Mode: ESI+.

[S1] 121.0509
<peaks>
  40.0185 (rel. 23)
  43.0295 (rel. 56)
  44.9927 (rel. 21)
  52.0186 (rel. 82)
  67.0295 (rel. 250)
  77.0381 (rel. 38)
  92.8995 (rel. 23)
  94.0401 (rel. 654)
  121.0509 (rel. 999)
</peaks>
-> Level 2: Purine | C5H4N4 | [M+H]+ | c1ncc2nc[nH]c2n1.
Fragment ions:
  40.0185: C2H2N+ (loss of C3H3N3)
  52.0186: C3H2N+ (loss of C2H3N3)
  67.0295: C3H3N2+ (loss of C2H2N2)
  94.0401: C4H4N3+ (loss of HCN)
  121.0509: precursor

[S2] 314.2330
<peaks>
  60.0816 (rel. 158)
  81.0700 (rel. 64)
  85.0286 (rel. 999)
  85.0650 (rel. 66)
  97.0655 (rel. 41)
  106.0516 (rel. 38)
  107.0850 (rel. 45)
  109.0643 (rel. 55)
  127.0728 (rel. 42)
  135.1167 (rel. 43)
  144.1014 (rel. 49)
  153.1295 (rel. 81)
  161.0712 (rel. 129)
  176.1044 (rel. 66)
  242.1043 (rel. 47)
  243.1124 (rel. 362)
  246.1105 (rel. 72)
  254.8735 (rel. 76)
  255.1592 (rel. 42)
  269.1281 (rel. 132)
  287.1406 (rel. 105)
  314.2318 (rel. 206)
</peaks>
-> [M+H]+ of CAR 10:1, C17H31NO4 (rule-based lipid annotation).
Fragment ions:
  60.0816: C3H10N+
  81.0700: C6H9+
  85.0286: C4H5O2+
  85.0650: C5H9O+
  97.0655: C6H9O+
  107.0850: C8H11+
  109.0643: C7H9O+
  135.1167: C10H15+
  144.1014: C7H14NO2+
  255.1592: C14H23O4+ (loss of C3H9N)
  314.2318: precursor

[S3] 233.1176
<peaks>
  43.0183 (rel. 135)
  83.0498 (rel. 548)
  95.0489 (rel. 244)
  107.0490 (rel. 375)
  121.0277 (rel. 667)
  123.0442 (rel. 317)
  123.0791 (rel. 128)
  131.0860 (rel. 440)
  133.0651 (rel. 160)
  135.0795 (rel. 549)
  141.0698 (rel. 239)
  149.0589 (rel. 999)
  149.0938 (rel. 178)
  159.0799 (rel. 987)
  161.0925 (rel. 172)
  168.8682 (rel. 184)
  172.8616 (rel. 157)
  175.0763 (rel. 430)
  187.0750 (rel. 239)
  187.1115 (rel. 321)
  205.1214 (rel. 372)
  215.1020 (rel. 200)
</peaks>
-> Composition C14H17O3+; not identified further. Estimated probability 0.99.
Fragment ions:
  43.0183: C2H3O+
  83.0498: C5H7O+
  95.0489: C6H7O+
  107.0490: C7H7O+
  121.0277: C7H5O2+
  123.0442: C7H7O2+
  131.0860: C10H11+
  133.0651: C9H9O+
  135.0795: C9H11O+ (loss of C5H6O2)
  141.0698: C11H9+ (loss of C3H8O3)
  149.0589: C9H9O2+ (loss of C5H8O)
  159.0799: C11H11O+ (loss of C3H6O2)
  187.0750: C12H11O2+ (loss of C2H6O)
  187.1115: C13H15O+ (loss of CH2O2)
  205.1214: C13H17O2+ (loss of CO)

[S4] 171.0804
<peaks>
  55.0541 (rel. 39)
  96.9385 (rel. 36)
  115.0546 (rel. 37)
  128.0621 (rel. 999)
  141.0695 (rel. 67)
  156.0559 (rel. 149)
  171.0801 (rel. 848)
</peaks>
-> Composition C12H11O+; not identified further. Estimated probability 1.00.
Chance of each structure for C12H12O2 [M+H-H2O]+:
  (6-methoxynaphthalen-2-yl)methanol, COc1ccc2cc(CO)ccc2c1: 0.10
  other: 0.90
Fragment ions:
  128.0621: C10H8+•
  141.0695: C11H9+ (loss of CH2O)
  156.0559: C11H8O+•
  171.0801: precursor

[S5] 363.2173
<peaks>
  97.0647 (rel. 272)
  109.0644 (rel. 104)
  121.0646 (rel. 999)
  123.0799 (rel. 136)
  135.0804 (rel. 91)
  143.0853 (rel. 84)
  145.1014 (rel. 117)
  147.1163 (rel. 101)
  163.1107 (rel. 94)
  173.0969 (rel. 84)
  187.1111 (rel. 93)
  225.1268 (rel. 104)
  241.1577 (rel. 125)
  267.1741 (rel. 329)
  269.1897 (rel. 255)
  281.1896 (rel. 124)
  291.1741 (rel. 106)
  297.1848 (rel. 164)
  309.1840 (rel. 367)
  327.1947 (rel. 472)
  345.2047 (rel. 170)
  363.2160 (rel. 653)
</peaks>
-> [M+H]+, C21H30O5, CC12CCC(=O)C=C1CCC1C2C(O)CC2(C)C1CCC2(O)C(=O)CO, Hydrocortisone [level 2].
Fragment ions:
  97.0647: C6H9O+
  109.0644: C7H9O+
  121.0646: C8H9O+
  123.0799: C8H11O+
  135.0804: C9H11O+
  143.0853: C11H11+
  145.1014: C11H13+
  147.1163: C11H15+
  163.1107: C11H15O+
  187.1111: C13H15O+
  241.1577: C17H21O+
  267.1741: C19H23O+ (loss of C2H8O4)
  269.1897: C19H25O+ (loss of C2H6O4)
  281.1896: C20H25O+ (loss of CH6O4)
  291.1741: C21H23O+ (loss of H8O4)
  297.1848: C20H25O2+ (loss of CH6O3)
  309.1840: C21H25O2+ (loss of 3 H2O)
  327.1947: C21H27O3+ (loss of 2 H2O)
  345.2047: C21H29O4+ (loss of H2O)
  363.2160: precursor

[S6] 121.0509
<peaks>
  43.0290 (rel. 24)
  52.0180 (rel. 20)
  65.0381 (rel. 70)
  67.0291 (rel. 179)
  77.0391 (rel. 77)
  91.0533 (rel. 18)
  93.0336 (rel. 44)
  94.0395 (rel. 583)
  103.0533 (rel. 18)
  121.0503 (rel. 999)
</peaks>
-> Tentative: Purine (C5H4N4, [M+H]+), [nH]1cnc2cncnc12, or a close isomer.
Fragment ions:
  52.0180: C3H2N+ (loss of C2H3N3)
  67.0291: C3H3N2+ (loss of C2H2N2)
  94.0395: C4H4N3+ (loss of HCN)
  121.0503: precursor

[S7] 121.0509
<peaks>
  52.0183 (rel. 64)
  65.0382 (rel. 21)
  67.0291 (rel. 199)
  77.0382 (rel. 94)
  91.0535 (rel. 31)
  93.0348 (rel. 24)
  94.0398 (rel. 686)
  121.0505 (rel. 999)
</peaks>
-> Purine, C5H4N4, [M+H]+, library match (level 2). SMILES c1ncc2nc[nH]c2n1.
Fragment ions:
  52.0183: C3H2N+ (loss of C2H3N3)
  67.0291: C3H3N2+ (loss of C2H2N2)
  94.0398: C4H4N3+ (loss of HCN)

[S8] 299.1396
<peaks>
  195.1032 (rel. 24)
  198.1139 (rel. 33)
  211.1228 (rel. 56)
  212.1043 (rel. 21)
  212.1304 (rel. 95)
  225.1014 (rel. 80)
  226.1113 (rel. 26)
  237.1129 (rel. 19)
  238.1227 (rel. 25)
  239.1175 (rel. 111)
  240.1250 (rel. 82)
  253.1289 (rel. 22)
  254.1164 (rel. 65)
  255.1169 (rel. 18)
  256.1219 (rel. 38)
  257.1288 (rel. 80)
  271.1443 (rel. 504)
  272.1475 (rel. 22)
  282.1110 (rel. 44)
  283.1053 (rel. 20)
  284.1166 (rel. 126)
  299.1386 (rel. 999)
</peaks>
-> Ion C17H19N2O3+; neutral C17H18N2O3, RDBE 10; structure open.
Fragment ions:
  211.1228: C14H15N2+ (loss of C3H4O3)
  212.1304: C14H16N2+•
  225.1014: C14H13N2O+ (loss of C3H6O2)
  238.1227: C16H16NO+ (loss of CH3NO2)
  239.1175: C15H15N2O+ (loss of C2H4O2)
  240.1250: C15H16N2O+•
  254.1164: C16H16NO2+ (loss of CH3NO)
  257.1288: C15H17N2O2+ (loss of C2H2O)
  271.1443: C16H19N2O2+ (loss of CO)
  282.1110: C17H16NO3+ (loss of NH3)
  299.1386: precursor

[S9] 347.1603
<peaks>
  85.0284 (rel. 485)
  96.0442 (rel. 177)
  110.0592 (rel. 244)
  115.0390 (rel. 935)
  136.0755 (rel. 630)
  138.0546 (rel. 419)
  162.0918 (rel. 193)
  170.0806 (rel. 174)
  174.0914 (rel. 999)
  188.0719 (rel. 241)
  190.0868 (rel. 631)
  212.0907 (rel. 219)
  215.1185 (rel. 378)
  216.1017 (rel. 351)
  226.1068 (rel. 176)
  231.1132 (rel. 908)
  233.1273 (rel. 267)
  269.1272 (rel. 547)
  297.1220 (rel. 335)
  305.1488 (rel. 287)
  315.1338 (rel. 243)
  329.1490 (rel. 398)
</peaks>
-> Ion C18H23N2O5+, likely [M+H]+ of C18H22N2O5; structure open. Estimated probability 0.86.
Fragment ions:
  85.0284: C4H5O2+
  96.0442: C5H6NO+
  110.0592: C6H8NO+
  115.0390: C5H7O3+
  136.0755: C8H10NO+
  138.0546: C7H8NO2+
  162.0918: C10H12NO+
  170.0806: C8H12NO3+
  174.0914: C11H12NO+
  190.0868: C11H12NO2+
  212.0907: C10H14NO4+
  215.1185: C13H15N2O+
  216.1017: C13H14NO2+
  226.1068: C11H16NO4+
  231.1132: C13H15N2O2+
  233.1273: C13H17N2O2+
  269.1272: C16H17N2O2+ (loss of C2H6O3)
  297.1220: C17H17N2O3+ (loss of CH6O2)
  305.1488: C16H21N2O4+ (loss of C2H2O)
  315.1338: C17H19N2O4+ (loss of CH4O)
  329.1490: C18H21N2O4+ (loss of H2O)

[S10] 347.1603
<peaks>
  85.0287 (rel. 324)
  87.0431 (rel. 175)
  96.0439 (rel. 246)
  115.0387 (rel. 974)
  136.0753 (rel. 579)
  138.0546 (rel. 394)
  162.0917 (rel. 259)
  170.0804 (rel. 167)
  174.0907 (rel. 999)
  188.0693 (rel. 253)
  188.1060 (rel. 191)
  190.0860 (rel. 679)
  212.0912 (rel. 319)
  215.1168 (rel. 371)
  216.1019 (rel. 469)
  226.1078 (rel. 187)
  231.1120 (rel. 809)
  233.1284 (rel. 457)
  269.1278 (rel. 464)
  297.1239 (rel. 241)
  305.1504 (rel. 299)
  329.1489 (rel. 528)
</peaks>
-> Ion C18H23N2O5+, likely [M+H]+ of C18H22N2O5; structure open. Estimated probability 0.86.
Fragment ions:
  85.0287: C4H5O2+
  87.0431: C4H7O2+
  96.0439: C5H6NO+
  115.0387: C5H7O3+
  136.0753: C8H10NO+
  138.0546: C7H8NO2+
  162.0917: C10H12NO+
  170.0804: C8H12NO3+
  174.0907: C11H12NO+
  188.1060: C12H14NO+
  190.0860: C11H12NO2+
  212.0912: C10H14NO4+
  215.1168: C13H15N2O+
  216.1019: C13H14NO2+
  226.1078: C11H16NO4+
  231.1120: C13H15N2O2+
  233.1284: C13H17N2O2+
  269.1278: C16H17N2O2+ (loss of C2H6O3)
  297.1239: C17H17N2O3+ (loss of CH6O2)
  305.1504: C16H21N2O4+ (loss of C2H2O)
  329.1489: C18H21N2O4+ (loss of H2O)

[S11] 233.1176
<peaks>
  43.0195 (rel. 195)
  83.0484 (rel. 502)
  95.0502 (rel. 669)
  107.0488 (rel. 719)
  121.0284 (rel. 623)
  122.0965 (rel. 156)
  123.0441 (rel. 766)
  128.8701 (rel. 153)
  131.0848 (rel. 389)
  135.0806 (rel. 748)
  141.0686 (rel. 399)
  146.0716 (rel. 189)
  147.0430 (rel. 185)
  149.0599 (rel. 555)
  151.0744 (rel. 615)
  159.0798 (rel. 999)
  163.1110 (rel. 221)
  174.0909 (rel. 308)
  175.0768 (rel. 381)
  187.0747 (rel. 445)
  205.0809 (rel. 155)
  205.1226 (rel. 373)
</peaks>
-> Composition C14H17O3+; not identified further. Estimated probability 0.99.
Fragment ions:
  83.0484: C5H7O+
  107.0488: C7H7O+
  121.0284: C7H5O2+
  123.0441: C7H7O2+
  131.0848: C10H11+
  135.0806: C9H11O+ (loss of C5H6O2)
  146.0716: C10H10O+•
  147.0430: C9H7O2+ (loss of C5H10O)
  149.0599: C9H9O2+ (loss of C5H8O)
  151.0744: C9H11O2+ (loss of C5H6O)
  159.0798: C11H11O+ (loss of C3H6O2)
  163.1110: C11H15O+ (loss of C3H2O2)
  187.0747: C12H11O2+ (loss of C2H6O)
  205.1226: C13H17O2+ (loss of CO)

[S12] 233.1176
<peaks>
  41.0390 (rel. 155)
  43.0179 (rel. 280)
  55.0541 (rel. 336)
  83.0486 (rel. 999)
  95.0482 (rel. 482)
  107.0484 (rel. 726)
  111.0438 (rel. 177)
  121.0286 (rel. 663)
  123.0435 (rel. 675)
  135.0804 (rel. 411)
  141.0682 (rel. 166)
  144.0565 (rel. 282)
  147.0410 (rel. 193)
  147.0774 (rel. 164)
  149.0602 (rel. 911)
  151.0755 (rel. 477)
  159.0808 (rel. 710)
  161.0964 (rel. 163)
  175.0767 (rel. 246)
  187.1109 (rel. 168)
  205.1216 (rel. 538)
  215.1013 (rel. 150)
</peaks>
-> Composition C14H17O3+; not identified further. Estimated probability 0.99.
Fragment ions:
  41.0390: C3H5+
  43.0179: C2H3O+
  55.0541: C4H7+
  83.0486: C5H7O+
  95.0482: C6H7O+
  107.0484: C7H7O+
  111.0438: C6H7O2+
  121.0286: C7H5O2+
  123.0435: C7H7O2+
  135.0804: C9H11O+ (loss of C5H6O2)
  144.0565: C10H8O+•
  149.0602: C9H9O2+ (loss of C5H8O)
  151.0755: C9H11O2+ (loss of C5H6O)
  159.0808: C11H11O+ (loss of C3H6O2)
  161.0964: C11H13O+ (loss of C3H4O2)
  187.1109: C13H15O+ (loss of CH2O2)
  205.1216: C13H17O2+ (loss of CO)

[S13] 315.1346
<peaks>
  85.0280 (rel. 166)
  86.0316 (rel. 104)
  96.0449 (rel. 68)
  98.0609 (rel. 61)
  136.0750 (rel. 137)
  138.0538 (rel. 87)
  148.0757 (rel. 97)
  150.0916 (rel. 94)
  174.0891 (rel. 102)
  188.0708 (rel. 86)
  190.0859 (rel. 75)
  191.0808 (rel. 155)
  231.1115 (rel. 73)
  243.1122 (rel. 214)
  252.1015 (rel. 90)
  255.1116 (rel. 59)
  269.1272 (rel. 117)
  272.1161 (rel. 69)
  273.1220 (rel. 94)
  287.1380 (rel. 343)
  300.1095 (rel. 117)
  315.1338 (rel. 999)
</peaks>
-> Ion C17H19N2O4+, likely [M+H]+ of C17H18N2O4; structure open. Estimated probability 0.75.
Fragment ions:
  85.0280: C4H5O2+
  96.0449: C5H6NO+
  136.0750: C8H10NO+
  148.0757: C9H10NO+
  150.0916: C9H12NO+
  188.0708: C11H10NO2+
  190.0859: C11H12NO2+
  191.0808: C10H11N2O2+
  243.1122: C14H15N2O2+ (loss of C3H4O2)
  252.1015: C16H14NO2+ (loss of CH5NO2)
  255.1116: C15H15N2O2+ (loss of C2H4O2)
  269.1272: C16H17N2O2+ (loss of CH2O2)
  272.1161: C15H16N2O3+•
  273.1220: C15H17N2O3+ (loss of C2H2O)
  287.1380: C16H19N2O3+ (loss of CO)
  300.1095: C16H16N2O4+•
  315.1338: precursor

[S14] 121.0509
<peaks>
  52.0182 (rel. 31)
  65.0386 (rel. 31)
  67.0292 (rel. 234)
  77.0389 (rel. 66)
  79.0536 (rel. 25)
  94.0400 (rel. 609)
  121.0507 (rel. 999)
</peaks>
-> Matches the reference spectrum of Purine. Formula C5H4N4, ion [M+H]+, structure c1ncc2nc[nH]c2n1.
Fragment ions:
  52.0182: C3H2N+ (loss of C2H3N3)
  67.0292: C3H3N2+ (loss of C2H2N2)
  94.0400: C4H4N3+ (loss of HCN)
  121.0507: precursor

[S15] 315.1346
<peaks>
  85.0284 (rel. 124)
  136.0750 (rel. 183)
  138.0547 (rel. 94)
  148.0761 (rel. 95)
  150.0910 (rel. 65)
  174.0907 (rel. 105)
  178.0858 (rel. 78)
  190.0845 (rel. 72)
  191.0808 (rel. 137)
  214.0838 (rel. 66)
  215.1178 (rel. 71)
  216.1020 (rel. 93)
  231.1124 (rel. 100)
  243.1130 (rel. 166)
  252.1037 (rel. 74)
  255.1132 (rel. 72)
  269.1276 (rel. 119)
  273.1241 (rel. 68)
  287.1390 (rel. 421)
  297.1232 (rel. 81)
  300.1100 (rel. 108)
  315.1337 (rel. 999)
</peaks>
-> Ion C17H19N2O4+, likely [M+H]+ of C17H18N2O4; structure open. Estimated probability 0.75.
Fragment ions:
  85.0284: C4H5O2+
  136.0750: C8H10NO+
  138.0547: C7H8NO2+
  148.0761: C9H10NO+
  150.0910: C9H12NO+
  174.0907: C11H12NO+
  178.0858: C10H12NO2+
  191.0808: C10H11N2O2+
  215.1178: C13H15N2O+
  216.1020: C13H14NO2+ (loss of C4H5NO2)
  231.1124: C13H15N2O2+ (loss of C4H4O2)
  243.1130: C14H15N2O2+ (loss of C3H4O2)
  255.1132: C15H15N2O2+ (loss of C2H4O2)
  269.1276: C16H17N2O2+ (loss of CH2O2)
  273.1241: C15H17N2O3+ (loss of C2H2O)
  287.1390: C16H19N2O3+ (loss of CO)
  297.1232: C17H17N2O3+ (loss of H2O)
  300.1100: C16H16N2O4+•
  315.1337: precursor

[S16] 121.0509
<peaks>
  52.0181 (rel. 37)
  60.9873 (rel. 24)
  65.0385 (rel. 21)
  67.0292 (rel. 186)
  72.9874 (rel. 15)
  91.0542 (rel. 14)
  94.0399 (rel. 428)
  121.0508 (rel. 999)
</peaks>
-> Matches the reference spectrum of Purine. Formula C5H4N4, ion [M+H]+, structure c1ncc2nc[nH]c2n1.
Fragment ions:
  52.0181: C3H2N+ (loss of C2H3N3)
  67.0292: C3H3N2+ (loss of C2H2N2)
  94.0399: C4H4N3+ (loss of HCN)
  121.0508: precursor

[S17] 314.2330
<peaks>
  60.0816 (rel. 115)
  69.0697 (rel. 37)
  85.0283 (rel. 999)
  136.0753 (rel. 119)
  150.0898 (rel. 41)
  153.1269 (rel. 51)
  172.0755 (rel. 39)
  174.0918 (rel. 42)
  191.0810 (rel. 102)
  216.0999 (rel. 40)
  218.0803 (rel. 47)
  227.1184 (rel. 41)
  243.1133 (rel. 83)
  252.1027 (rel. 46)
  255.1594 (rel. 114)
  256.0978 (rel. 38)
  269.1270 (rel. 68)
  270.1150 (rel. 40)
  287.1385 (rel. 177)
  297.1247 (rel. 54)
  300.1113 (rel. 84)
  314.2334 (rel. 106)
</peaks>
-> Level 3: CAR 10:1 | C17H31NO4 | [M+H]+.
Fragment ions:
  60.0816: C3H10N+
  85.0283: C4H5O2+
  136.0753: C8H10NO+
  153.1269: C10H17O+
  255.1594: C14H23O4+ (loss of C3H9N)
  314.2334: precursor

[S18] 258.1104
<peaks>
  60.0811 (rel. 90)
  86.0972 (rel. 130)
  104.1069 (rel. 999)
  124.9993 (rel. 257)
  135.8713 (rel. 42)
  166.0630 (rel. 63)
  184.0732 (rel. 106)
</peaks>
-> Glycero-3-phosphocholine, C8H20NO6P, [M+H]+, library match (level 2). SMILES C[N+](C)(C)CCOP(=O)([O-])OCC(O)CO.
Fragment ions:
  60.0811: C3H10N+
  86.0972: C5H12N+
  104.1069: C5H14NO+
  124.9993: C2H6O4P+
  166.0630: C5H13NO3P+ (loss of C3H8O3)
  184.0732: C5H15NO4P+ (loss of C3H6O2)

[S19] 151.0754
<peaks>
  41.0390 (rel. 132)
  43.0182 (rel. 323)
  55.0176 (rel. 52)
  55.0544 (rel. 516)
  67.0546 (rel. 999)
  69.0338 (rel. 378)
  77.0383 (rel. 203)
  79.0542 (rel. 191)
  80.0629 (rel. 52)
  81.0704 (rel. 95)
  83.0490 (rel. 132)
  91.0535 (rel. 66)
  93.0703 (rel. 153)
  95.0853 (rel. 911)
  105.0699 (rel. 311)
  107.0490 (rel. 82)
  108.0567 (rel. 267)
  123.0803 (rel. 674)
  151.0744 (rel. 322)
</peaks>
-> Composition C9H11O2+; not identified further. Estimated probability 1.00.
Fragment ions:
  41.0390: C3H5+
  43.0182: C2H3O+
  55.0176: C3H3O+ (loss of C6H8O)
  55.0544: C4H7+ (loss of C5H4O2)
  67.0546: C5H7+ (loss of C4H4O2)
  69.0338: C4H5O+ (loss of C5H6O)
  77.0383: C6H5+ (loss of C3H6O2)
  79.0542: C6H7+ (loss of C3H4O2)
  81.0704: C6H9+ (loss of C3H2O2)
  83.0490: C5H7O+ (loss of C4H4O)
  91.0535: C7H7+ (loss of C2H4O2)
  93.0703: C7H9+ (loss of C2H2O2)
  95.0853: C7H11+ (loss of C2O2)
  105.0699: C8H9+ (loss of CH2O2)
  107.0490: C7H7O+ (loss of C2H4O)
  108.0567: C7H8O+•
  123.0803: C8H11O+ (loss of CO)
  151.0744: precursor

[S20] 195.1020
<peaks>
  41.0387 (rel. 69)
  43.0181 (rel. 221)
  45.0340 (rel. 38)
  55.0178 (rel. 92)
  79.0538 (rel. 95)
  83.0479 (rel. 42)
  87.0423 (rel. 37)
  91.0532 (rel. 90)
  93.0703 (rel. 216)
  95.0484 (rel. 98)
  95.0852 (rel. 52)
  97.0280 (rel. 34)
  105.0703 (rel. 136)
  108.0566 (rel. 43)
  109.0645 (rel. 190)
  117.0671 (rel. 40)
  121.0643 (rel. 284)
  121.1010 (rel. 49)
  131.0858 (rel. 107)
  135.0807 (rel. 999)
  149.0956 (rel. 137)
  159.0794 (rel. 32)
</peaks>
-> Composition C11H15O3+; not identified further. Estimated probability 1.00.
Fragment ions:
  41.0387: C3H5+
  43.0181: C2H3O+
  55.0178: C3H3O+
  79.0538: C6H7+
  91.0532: C7H7+
  93.0703: C7H9+
  95.0484: C6H7O+
  95.0852: C7H11+
  105.0703: C8H9+ (loss of C3H6O3)
  109.0645: C7H9O+ (loss of C4H6O2)
  121.0643: C8H9O+ (loss of C3H6O2)
  121.1010: C9H13+ (loss of C2H2O3)
  131.0858: C10H11+ (loss of CH2O2 + H2O)
  135.0807: C9H11O+ (loss of C2H4O2)
  149.0956: C10H13O+ (loss of CH2O2)

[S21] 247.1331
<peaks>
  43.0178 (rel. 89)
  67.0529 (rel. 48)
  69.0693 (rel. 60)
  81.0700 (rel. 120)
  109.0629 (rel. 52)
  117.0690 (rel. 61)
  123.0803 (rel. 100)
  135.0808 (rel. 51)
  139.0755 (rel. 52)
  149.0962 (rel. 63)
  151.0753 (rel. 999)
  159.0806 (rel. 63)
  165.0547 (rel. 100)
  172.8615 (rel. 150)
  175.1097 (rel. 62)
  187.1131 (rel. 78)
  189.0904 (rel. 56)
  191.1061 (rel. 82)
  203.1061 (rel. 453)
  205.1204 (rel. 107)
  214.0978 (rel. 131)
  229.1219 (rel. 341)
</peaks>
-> Composition C15H19O3+; not identified further. Estimated probability 1.00.
Fragment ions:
  43.0178: C2H3O+
  69.0693: C5H9+
  81.0700: C6H9+
  117.0690: C9H9+
  123.0803: C8H11O+
  135.0808: C9H11O+
  139.0755: C8H11O2+
  149.0962: C10H13O+ (loss of C5H6O2)
  151.0753: C9H11O2+ (loss of C6H8O)
  159.0806: C11H11O+ (loss of C4H8O2)
  165.0547: C9H9O3+ (loss of C6H10)
  189.0904: C12H13O2+ (loss of C3H6O)
  191.1061: C12H15O2+ (loss of C3H4O)
  203.1061: C13H15O2+ (loss of C2H4O)
  214.0978: C14H14O2+•
  229.1219: C15H17O2+ (loss of H2O)

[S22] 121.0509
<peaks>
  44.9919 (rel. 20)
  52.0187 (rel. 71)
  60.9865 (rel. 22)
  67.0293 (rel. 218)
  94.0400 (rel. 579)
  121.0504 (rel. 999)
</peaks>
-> [M+H]+, C5H4N4, c1ncc2nc[nH]c2n1, Purine [level 2].
Fragment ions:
  52.0187: C3H2N+ (loss of C2H3N3)
  67.0293: C3H3N2+ (loss of C2H2N2)
  94.0400: C4H4N3+ (loss of HCN)
  121.0504: precursor

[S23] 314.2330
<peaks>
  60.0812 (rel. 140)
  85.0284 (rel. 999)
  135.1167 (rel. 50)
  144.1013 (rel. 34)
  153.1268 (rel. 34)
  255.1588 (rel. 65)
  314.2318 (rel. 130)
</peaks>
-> C17H32NO4, seen as [M]+: CAR 10:1.
Fragment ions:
  60.0812: C3H10N+
  85.0284: C4H5O2+
  135.1167: C10H15+
  153.1268: C10H17O+
  255.1588: C14H23O4+ (loss of C3H9N)
  314.2318: precursor

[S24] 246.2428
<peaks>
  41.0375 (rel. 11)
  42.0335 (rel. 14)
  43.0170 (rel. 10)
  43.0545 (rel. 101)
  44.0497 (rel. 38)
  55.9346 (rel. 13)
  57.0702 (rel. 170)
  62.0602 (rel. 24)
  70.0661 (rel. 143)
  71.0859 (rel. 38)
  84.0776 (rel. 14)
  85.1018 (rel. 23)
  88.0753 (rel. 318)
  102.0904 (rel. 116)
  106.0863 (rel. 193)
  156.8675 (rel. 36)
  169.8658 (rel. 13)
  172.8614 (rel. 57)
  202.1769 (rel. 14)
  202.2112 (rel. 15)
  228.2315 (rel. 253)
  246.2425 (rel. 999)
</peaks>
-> Composition C14H32NO2+; not identified further. Estimated probability 1.00.
Fragment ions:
  43.0545: C3H7+
  57.0702: C4H9+
  71.0859: C5H11+
  85.1018: C6H13+
  228.2315: C14H30NO+ (loss of H2O)
  246.2425: precursor

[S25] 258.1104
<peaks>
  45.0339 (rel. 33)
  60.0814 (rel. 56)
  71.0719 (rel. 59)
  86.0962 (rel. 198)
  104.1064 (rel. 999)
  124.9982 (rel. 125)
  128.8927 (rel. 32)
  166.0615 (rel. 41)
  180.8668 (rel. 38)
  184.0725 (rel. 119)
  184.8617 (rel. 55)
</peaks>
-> Glycero-3-phosphocholine, C8H20NO6P, [M+H]+, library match (level 2). SMILES C[N+](C)(C)CCOP(=O)([O-])OCC(O)CO.
Fragment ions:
  45.0339: C2H5O+
  60.0814: C3H10N+
  86.0962: C5H12N+
  104.1064: C5H14NO+
  184.0725: C5H15NO4P+ (loss of C3H6O2)

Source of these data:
Sample origin: Homo sapiens
Acquired on: 6545 Q-TOF LC/MS
Dose: 10 uL injection
Dataset: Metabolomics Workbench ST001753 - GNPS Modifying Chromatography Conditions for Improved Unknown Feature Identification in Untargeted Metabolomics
Keywords: GNPS
Accession: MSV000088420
